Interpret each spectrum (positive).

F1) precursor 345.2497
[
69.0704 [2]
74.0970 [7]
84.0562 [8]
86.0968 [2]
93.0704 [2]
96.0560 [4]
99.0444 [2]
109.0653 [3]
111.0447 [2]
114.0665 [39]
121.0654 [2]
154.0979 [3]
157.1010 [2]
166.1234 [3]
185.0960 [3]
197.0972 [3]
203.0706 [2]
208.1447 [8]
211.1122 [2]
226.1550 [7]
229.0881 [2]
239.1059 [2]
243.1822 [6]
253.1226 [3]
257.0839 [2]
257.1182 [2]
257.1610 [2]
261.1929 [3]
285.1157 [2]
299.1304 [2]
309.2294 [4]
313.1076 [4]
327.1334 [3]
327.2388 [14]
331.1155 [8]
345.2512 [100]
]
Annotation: Tentative composition C16H33N4O4+. Retention 3.1 min.
Annotated peaks: 69.0704: C5H9+; 74.0970: C4H12N+; 84.0562: C3H6N3+; 86.0968: C5H12N+; 93.0704: C7H9+; 96.0560: C4H6N3+; 99.0444: C5H7O2+; 109.0653: C7H9O+; 111.0447: C6H7O2+; 114.0665: C4H8N3O+; 121.0654: C8H9O+; 154.0979: C7H12N3O+; 157.1010: C12H13+; 166.1234: C10H16NO+; 185.0960: C13H13O+; 226.1550: C11H20N3O2+; 243.1822: C11H23N4O2+; 257.1610: C11H21N4O3+ (loss of C5H12O); 261.1929: C11H25N4O3+ (loss of C5H8O); 309.2294: C16H29N4O2+ (loss of 2 H2O); 327.2388: C16H31N4O3+ (loss of H2O); 345.2512: C16H33N4O4+ (precursor)

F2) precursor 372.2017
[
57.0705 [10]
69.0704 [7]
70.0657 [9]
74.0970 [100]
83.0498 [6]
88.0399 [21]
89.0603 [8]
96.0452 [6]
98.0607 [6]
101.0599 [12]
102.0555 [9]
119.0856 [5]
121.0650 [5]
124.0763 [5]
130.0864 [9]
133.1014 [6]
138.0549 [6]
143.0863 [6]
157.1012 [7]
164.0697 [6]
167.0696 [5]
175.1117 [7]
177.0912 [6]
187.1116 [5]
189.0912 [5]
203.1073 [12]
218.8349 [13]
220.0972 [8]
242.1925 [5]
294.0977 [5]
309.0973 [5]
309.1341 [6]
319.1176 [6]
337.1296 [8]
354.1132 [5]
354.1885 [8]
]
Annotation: Tentative composition C18H30NO7+. Retention 3.0 min.
Annotated peaks: 57.0705: C4H9+; 69.0704: C5H9+; 70.0657: C4H8N+; 74.0970: C4H12N+; 83.0498: C5H7O+; 88.0399: C3H6NO2+; 89.0603: C4H9O2+; 96.0452: C5H6NO+; 98.0607: C5H8NO+; 101.0599: C5H9O2+; 102.0555: C4H8NO2+; 119.0856: C9H11+; 121.0650: C8H9O+; 124.0763: C7H10NO+; 130.0864: C6H12NO2+; 133.1014: C10H13+; 138.0549: C7H8NO2+; 143.0863: C11H11+; 157.1012: C12H13+; 167.0696: C9H11O3+; 175.1117: C12H15O+; 177.0912: C11H13O2+; 187.1116: C13H15O+; 189.0912: C12H13O2+; 203.1073: C13H15O2+; 309.1341: C16H21O6+ (loss of C2H9NO)

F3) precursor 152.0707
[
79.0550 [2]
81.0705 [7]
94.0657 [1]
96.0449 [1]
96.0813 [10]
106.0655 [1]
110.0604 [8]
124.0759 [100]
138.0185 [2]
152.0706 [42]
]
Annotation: Ion formula C8H10NO2+; adduct and structure open. Retention 2.9 min.
Annotated peaks: 81.0705: C6H9+ (loss of C2HNO2); 96.0813: C6H10N+ (loss of C2O2); 110.0604: C6H8NO+ (loss of C2H2O); 124.0759: C7H10NO+ (loss of CO); 152.0706: C8H10NO2+ (precursor)

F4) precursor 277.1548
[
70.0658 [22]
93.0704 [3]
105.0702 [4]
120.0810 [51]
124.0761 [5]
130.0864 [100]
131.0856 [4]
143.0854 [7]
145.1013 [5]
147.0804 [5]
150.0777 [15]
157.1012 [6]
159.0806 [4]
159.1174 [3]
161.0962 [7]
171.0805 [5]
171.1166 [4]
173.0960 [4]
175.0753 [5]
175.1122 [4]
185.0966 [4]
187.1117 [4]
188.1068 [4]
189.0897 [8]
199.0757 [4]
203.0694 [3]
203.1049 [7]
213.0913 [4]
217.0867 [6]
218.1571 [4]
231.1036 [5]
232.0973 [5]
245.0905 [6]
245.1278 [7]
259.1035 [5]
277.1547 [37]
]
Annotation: Ion C15H21N2O3+, likely [M+H]+ of C15H20N2O3; structure open. Class: Carboxylic acids and derivatives. Retention 3.0 min.
Annotated peaks: 70.0658: C4H8N+; 105.0702: C8H9+; 120.0810: C8H10N+; 124.0761: C7H10NO+; 130.0864: C6H12NO2+; 131.0856: C10H11+; 143.0854: C11H11+; 145.1013: C11H13+; 147.0804: C10H11O+; 157.1012: C12H13+; 159.0806: C11H11O+; 161.0962: C11H13O+; 171.0805: C12H11O+; 173.0960: C12H13O+; 175.0753: C11H11O2+; 175.1122: C12H15O+; 185.0966: C13H13O+ (loss of C2H8N2O2); 188.1068: C12H14NO+ (loss of C3H7NO2); 199.0757: C13H11O2+ (loss of C2H10N2O); 213.0913: C14H13O2+ (loss of CH8N2O); 217.0867: C13H13O3+ (loss of C2H8N2); 232.0973: C13H14NO3+ (loss of C2H7N); 277.1547: C15H21N2O3+ (precursor)

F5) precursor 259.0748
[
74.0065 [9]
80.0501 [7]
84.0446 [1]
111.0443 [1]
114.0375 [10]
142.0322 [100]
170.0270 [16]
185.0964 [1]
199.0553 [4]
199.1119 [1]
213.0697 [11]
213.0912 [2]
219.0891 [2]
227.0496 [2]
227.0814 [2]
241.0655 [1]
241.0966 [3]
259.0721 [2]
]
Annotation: Ion C10H15N2O4S+, likely [M+H]+ of C10H14N2O4S; structure open. Class: Carboxylic acids and derivatives. Retention 2.7 min.
Annotated peaks: 74.0065: C2H4NS+; 80.0501: C5H6N+; 114.0375: C5H8NS+; 142.0322: C6H8NOS+; 170.0270: C7H8NO2S+ (loss of C3H7NO2); 213.0697: C9H13N2O2S+ (loss of CH2O2); 259.0721: C10H15N2O4S+ (precursor)

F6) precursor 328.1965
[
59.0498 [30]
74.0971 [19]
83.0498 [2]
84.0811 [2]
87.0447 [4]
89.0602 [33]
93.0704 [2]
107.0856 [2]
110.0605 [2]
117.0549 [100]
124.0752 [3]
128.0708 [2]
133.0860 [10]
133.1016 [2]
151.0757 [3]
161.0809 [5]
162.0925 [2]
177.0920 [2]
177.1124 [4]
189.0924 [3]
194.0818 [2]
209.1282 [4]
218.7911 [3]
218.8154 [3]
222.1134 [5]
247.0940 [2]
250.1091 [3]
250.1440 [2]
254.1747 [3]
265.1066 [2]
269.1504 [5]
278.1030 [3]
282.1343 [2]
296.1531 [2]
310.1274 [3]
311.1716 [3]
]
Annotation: Ion C13H30NO8+, likely [M+NH4]+ of C13H26O8; structure open. Class: Carboxylic acids and derivatives. Retention 3.0 min.
Chance of each structure for C13H26O8 [M+NH4]+: COC(=O)COCCOCCOCCOCCOCCO, p=0.23; something else, p=0.77
Annotated peaks: 59.0498: C3H7O+; 87.0447: C4H7O2+; 89.0602: C4H9O2+; 117.0549: C5H9O3+; 133.0860: C6H13O3+; 161.0809: C7H13O4+; 177.1124: C8H17O4+

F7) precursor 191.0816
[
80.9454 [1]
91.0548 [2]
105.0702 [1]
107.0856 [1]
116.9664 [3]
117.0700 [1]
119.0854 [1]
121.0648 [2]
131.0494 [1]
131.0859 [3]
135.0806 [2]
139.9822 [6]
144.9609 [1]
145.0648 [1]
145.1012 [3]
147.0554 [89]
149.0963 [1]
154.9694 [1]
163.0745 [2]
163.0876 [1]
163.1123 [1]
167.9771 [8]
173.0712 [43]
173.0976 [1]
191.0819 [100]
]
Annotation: Ion formula C10H11N2O2+; adduct and structure open. Retention 2.9 min.
Chance of each structure for C10H10N2O2 [M+H]+: 3-(2-Hydroxyethyl)quinazolin-4(3H)-one, O=c1c2ccccc2ncn1CCO, p=0.10; something else, p=0.90
Annotated peaks: 147.0554: C8H7N2O+ (loss of C2H4O); 173.0712: C10H9N2O+ (loss of H2O); 191.0819: C10H11N2O2+ (precursor)

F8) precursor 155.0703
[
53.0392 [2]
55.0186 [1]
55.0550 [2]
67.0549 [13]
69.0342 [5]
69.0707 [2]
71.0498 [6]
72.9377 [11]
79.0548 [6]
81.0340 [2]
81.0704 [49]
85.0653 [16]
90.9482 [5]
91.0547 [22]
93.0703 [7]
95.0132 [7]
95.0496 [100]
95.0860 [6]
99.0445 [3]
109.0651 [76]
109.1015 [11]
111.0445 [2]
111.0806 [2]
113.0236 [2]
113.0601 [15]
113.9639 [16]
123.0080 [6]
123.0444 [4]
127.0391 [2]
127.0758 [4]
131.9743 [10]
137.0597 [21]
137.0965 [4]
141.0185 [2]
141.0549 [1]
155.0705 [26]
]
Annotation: Ion formula C8H11O3+; adduct and structure open. Retention 3.1 min.
Annotated peaks: 67.0549: C5H7+ (loss of C3H4O3); 69.0342: C4H5O+ (loss of C4H6O2); 71.0498: C4H7O+ (loss of C4H4O2); 79.0548: C6H7+ (loss of C2H4O3); 81.0704: C6H9+ (loss of C2H2O3); 85.0653: C5H9O+ (loss of C3H2O2); 91.0547: C7H7+ (loss of CH2O2 + H2O); 93.0703: C7H9+ (loss of CH2O3); 95.0132: C5H3O2+ (loss of C3H8O); 95.0496: C6H7O+ (loss of C2H4O2); 109.0651: C7H9O+ (loss of CH2O2); 113.0601: C6H9O2+ (loss of C2H2O); 137.0597: C8H9O2+ (loss of H2O); 155.0705: C8H11O3+ (precursor)

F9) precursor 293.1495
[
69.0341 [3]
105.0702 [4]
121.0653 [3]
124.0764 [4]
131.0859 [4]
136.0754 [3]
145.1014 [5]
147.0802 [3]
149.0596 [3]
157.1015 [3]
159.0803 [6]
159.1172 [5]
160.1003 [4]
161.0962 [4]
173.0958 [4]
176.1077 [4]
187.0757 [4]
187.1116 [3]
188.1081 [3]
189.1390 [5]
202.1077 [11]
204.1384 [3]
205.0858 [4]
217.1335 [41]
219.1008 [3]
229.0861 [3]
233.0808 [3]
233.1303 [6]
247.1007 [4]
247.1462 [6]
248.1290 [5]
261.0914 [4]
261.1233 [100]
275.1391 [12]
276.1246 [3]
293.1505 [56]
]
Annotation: Ion formula C15H21N2O4+; adduct and structure open. Retention 2.8 min.
Annotated peaks: 131.0859: C10H11+; 145.1014: C11H13+; 159.0803: C11H11O+; 159.1172: C12H15+; 161.0962: C11H13O+; 173.0958: C12H13O+; 187.0757: C12H11O2+; 189.1390: C12H17N2+; 202.1077: C9H16NO4+ (loss of C6H5N); 217.1335: C13H17N2O+ (loss of C2H4O3); 248.1290: C14H18NO3+ (loss of CH3NO); 261.1233: C14H17N2O3+ (loss of CH4O); 275.1391: C15H19N2O3+ (loss of H2O); 293.1505: C15H21N2O4+ (precursor)

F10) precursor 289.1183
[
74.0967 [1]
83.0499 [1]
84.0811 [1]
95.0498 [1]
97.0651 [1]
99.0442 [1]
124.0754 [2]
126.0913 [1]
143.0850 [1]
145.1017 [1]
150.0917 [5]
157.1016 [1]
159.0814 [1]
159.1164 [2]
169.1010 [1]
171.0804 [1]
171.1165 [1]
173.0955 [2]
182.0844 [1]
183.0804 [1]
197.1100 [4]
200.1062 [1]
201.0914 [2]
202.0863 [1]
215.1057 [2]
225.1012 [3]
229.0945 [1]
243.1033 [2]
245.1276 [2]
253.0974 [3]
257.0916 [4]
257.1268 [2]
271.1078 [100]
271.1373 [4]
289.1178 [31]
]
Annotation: Ion formula C15H17N2O4+; adduct and structure open. Retention 2.7 min.
Annotated peaks: 150.0917: C9H12NO+; 271.1078: C15H15N2O3+ (loss of H2O); 289.1178: C15H17N2O4+ (precursor)

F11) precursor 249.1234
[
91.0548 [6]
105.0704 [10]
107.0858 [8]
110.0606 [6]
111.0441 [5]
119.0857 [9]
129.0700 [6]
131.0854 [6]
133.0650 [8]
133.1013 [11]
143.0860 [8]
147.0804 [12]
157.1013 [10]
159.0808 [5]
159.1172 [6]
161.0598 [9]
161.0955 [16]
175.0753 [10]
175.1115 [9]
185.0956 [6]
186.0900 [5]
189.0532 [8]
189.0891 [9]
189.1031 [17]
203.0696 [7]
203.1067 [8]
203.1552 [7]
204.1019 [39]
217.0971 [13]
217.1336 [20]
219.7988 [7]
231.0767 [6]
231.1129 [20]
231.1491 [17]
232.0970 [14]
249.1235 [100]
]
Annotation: Tentative composition C13H17N2O3+. Retention 2.7 min.
Annotated peaks: 91.0548: C7H7+; 105.0704: C8H9+; 107.0858: C8H11+; 110.0606: C6H8NO+; 111.0441: C6H7O2+; 119.0857: C9H11+; 129.0700: C10H9+; 131.0854: C10H11+; 133.0650: C9H9O+; 133.1013: C10H13+; 143.0860: C11H11+; 147.0804: C10H11O+; 157.1013: C12H13+ (loss of CH4N2O3); 159.0808: C11H11O+ (loss of C2H6N2O2); 159.1172: C12H15+ (loss of CH2N2O3); 161.0598: C10H9O2+ (loss of C3H8N2O); 161.0955: C11H13O+ (loss of C2H4N2O2); 175.0753: C11H11O2+ (loss of C2H6N2O); 175.1115: C12H15O+ (loss of CH2N2O2); 189.1031: C11H13N2O+ (loss of C2H4O2); 204.1019: C12H14NO2+ (loss of CH3NO); 217.0971: C12H13N2O2+ (loss of CH4O); 231.1129: C13H15N2O2+ (loss of H2O); 232.0970: C13H14NO3+ (loss of NH3); 249.1235: C13H17N2O3+ (precursor)

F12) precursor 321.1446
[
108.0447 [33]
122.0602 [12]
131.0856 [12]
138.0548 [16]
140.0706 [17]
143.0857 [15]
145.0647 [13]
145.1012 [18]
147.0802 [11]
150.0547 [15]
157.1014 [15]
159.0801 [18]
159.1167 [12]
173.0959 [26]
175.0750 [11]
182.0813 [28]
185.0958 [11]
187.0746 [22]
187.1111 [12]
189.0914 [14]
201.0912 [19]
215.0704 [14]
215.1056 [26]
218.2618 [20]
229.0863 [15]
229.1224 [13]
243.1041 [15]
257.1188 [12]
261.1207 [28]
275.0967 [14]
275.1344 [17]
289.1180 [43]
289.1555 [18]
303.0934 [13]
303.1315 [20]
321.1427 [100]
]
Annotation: Ion formula C16H21N2O5+; adduct and structure open. Retention 3.1 min.
Annotated peaks: 108.0447: C6H6NO+; 122.0602: C7H8NO+; 131.0856: C10H11+; 138.0548: C7H8NO2+; 140.0706: C7H10NO2+; 143.0857: C11H11+; 145.0647: C10H9O+; 145.1012: C11H13+; 147.0802: C10H11O+; 150.0547: C8H8NO2+; 157.1014: C12H13+; 159.0801: C11H11O+; 159.1167: C12H15+; 173.0959: C12H13O+; 175.0750: C11H11O2+; 182.0813: C9H12NO3+; 185.0958: C13H13O+; 187.1111: C13H15O+; 189.0914: C12H13O2+; 201.0912: C13H13O2+; 215.0704: C13H11O3+; 229.0863: C14H13O3+ (loss of C2H8N2O2); 229.1224: C15H17O2+ (loss of CH4N2O3); 289.1180: C15H17N2O4+ (loss of CH4O); 321.1427: C16H21N2O5+ (precursor)

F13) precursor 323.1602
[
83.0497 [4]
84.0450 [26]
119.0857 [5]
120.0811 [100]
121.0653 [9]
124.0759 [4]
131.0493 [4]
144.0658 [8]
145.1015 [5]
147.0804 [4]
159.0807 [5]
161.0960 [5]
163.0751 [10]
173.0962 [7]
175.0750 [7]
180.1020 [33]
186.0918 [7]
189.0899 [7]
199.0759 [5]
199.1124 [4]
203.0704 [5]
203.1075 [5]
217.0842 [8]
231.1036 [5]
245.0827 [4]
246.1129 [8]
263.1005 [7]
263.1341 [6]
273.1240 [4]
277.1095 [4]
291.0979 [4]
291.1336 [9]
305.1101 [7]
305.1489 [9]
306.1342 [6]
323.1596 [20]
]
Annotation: Ion C16H23N2O5+, likely [M+H]+ of C16H22N2O5; structure open. Retention 3.2 min.
Chance of each structure for C16H22N2O5 [M+H]+: COC(=O)C(N)CCC(=O)NC(Cc1ccccc1)C(=O)OC (in silico), p=0.19; something else, p=0.81
Annotated peaks: 83.0497: C5H7O+; 84.0450: C4H6NO+; 119.0857: C9H11+; 120.0811: C8H10N+; 121.0653: C8H9O+; 124.0759: C7H10NO+; 131.0493: C9H7O+; 144.0658: C6H10NO3+; 145.1015: C11H13+; 147.0804: C10H11O+; 159.0807: C11H11O+; 161.0960: C11H13O+; 163.0751: C10H11O2+; 173.0962: C12H13O+; 175.0750: C11H11O2+; 180.1020: C10H14NO2+; 186.0918: C12H12NO+; 199.0759: C13H11O2+; 199.1124: C14H15O+; 203.0704: C12H11O3+; 203.1075: C13H15O2+; 246.1129: C14H16NO3+ (loss of C2H7NO2); 273.1240: C15H17N2O3+ (loss of CH6O2); 291.1336: C15H19N2O4+ (loss of CH4O); 306.1342: C16H20NO5+ (loss of NH3); 323.1596: C16H23N2O5+ (precursor)

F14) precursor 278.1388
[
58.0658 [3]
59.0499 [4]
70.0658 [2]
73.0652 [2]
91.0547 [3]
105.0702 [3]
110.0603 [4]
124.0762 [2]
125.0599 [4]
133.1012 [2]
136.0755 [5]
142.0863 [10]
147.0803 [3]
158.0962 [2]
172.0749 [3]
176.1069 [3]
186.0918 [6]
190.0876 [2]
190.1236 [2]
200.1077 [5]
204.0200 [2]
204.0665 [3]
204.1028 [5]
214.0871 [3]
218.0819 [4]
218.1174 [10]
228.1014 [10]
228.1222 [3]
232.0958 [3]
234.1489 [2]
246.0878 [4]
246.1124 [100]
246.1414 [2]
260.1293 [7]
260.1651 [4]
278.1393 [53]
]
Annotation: Ion formula C15H20NO4+; adduct and structure open. Retention 2.7 min.
Annotated peaks: 59.0499: C3H7O+; 136.0755: C8H10NO+; 142.0863: C7H12NO2+; 186.0918: C12H12NO+ (loss of C3H8O3); 200.1077: C13H14NO+ (loss of C2H6O3); 204.1028: C12H14NO2+ (loss of C3H6O2); 218.0819: C12H12NO3+ (loss of C3H8O); 218.1174: C13H16NO2+ (loss of C2H4O2); 228.1014: C14H14NO2+ (loss of CH6O2); 246.1124: C14H16NO3+ (loss of CH4O); 260.1293: C15H18NO3+ (loss of H2O); 278.1393: C15H20NO4+ (precursor)

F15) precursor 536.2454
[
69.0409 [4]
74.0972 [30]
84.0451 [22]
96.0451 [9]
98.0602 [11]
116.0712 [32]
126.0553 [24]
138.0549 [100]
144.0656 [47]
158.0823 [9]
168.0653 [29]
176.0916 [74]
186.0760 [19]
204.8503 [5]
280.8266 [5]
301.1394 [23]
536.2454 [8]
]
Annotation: Ion C22H38N3O12+, likely [M+H]+ of C22H37N3O12; structure open. Class: Saccharolipids. Retention 3.1 min.
Chance of each structure for C22H37N3O12 [M+H]+: COC(=O)CCC(NC(=O)C(C)NC(=O)C(C)OC1C(O)C(CO)OC(OC)C1NC(C)=O)C(=O)OC (in silico), p=0.15; something else, p=0.85
Annotated peaks: 74.0972: C4H12N+; 84.0451: C4H6NO+; 96.0451: C5H6NO+; 98.0602: C5H8NO+; 116.0712: C5H10NO2+; 126.0553: C6H8NO2+; 138.0549: C7H8NO2+; 144.0656: C6H10NO3+; 158.0823: C7H12NO3+; 168.0653: C8H10NO3+; 176.0916: C7H14NO4+; 186.0760: C8H12NO4+; 301.1394: C13H21N2O6+; 536.2454: C22H38N3O12+ (precursor)

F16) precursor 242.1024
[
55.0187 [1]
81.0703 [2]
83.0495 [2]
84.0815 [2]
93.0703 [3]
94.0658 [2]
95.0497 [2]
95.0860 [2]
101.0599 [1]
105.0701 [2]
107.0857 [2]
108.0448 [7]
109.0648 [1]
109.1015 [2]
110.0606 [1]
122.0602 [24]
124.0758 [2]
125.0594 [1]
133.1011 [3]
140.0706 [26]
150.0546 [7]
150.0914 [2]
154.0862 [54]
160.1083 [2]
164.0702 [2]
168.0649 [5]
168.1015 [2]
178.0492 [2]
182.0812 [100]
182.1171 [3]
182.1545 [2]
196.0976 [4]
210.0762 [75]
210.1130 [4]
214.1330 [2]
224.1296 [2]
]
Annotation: Ion C11H16NO5+, likely [M+H]+ of C11H15NO5; structure open. Retention 3.2 min.
Annotated peaks: 108.0448: C6H6NO+; 122.0602: C7H8NO+; 140.0706: C7H10NO2+; 150.0546: C8H8NO2+ (loss of C3H8O3); 154.0862: C8H12NO2+ (loss of C3H4O3); 168.0649: C8H10NO3+ (loss of C3H6O2); 182.0812: C9H12NO3+ (loss of C2H4O2); 210.0762: C10H12NO4+ (loss of CH4O)

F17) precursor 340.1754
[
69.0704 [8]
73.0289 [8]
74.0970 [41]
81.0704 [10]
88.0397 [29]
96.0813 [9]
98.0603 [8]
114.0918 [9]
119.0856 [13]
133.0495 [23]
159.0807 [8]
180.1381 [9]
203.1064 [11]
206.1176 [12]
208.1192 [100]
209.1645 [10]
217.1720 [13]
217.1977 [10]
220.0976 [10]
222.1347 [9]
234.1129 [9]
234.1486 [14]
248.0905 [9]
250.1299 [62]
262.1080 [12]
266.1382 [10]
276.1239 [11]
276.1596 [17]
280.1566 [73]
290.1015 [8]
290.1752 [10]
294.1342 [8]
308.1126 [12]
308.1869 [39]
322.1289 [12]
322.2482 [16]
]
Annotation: Ion formula C17H26NO6+; adduct and structure open. Retention 3.1 min.
Annotated peaks: 69.0704: C5H9+; 73.0289: C3H5O2+; 74.0970: C4H12N+; 81.0704: C6H9+; 88.0397: C3H6NO2+; 96.0813: C6H10N+; 98.0603: C5H8NO+; 114.0918: C6H12NO+; 119.0856: C9H11+; 133.0495: C5H9O4+; 159.0807: C11H11O+; 180.1381: C11H18NO+; 203.1064: C13H15O2+; 206.1176: C12H16NO2+; 208.1192: C8H18NO5+; 220.0976: C12H14NO3+; 222.1347: C9H20NO5+; 234.1129: C13H16NO3+; 234.1486: C14H20NO2+; 250.1299: C10H20NO6+ (loss of C7H6); 262.1080: C14H16NO4+ (loss of C3H10O2); 266.1382: C14H20NO4+ (loss of C3H6O2); 276.1239: C15H18NO4+ (loss of C2H8O2); 276.1596: C16H22NO3+ (loss of CH2O2 + H2O); 294.1342: C15H20NO5+ (loss of C2H6O)

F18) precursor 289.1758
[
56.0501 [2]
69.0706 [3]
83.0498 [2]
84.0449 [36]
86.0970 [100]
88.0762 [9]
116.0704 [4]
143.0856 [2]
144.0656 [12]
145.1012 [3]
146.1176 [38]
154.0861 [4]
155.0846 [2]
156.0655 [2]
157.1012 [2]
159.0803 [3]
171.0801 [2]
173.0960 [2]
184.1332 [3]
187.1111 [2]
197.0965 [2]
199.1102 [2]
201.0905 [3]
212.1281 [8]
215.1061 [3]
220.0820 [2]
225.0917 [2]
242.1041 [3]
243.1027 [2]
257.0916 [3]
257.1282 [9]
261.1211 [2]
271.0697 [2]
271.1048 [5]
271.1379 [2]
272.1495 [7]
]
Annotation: Ion C13H25N2O5+, likely [M+H]+ of C13H24N2O5; structure open. Retention 2.8 min.
Chance of each structure for C13H24N2O5 [M+H]+: COC(=O)C(N)CCC(=O)NC(CC(C)C)C(=O)OC (in silico), p=0.13; something else, p=0.87
Annotated peaks: 84.0449: C4H6NO+; 86.0970: C5H12N+; 88.0762: C4H10NO+; 144.0656: C6H10NO3+; 146.1176: C7H16NO2+; 212.1281: C11H18NO3+ (loss of C2H7NO2); 272.1495: C13H22NO5+ (loss of NH3)

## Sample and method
Source given for the study: environmental samples
MS platform: Q Exactive HF
Preparation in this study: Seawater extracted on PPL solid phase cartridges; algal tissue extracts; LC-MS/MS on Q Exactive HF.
Sample metadata: extract: PPL solid phase extraction; water position: Mid_water; material: seawater dissolved organic matter; setting: kelp forest site 1
Title: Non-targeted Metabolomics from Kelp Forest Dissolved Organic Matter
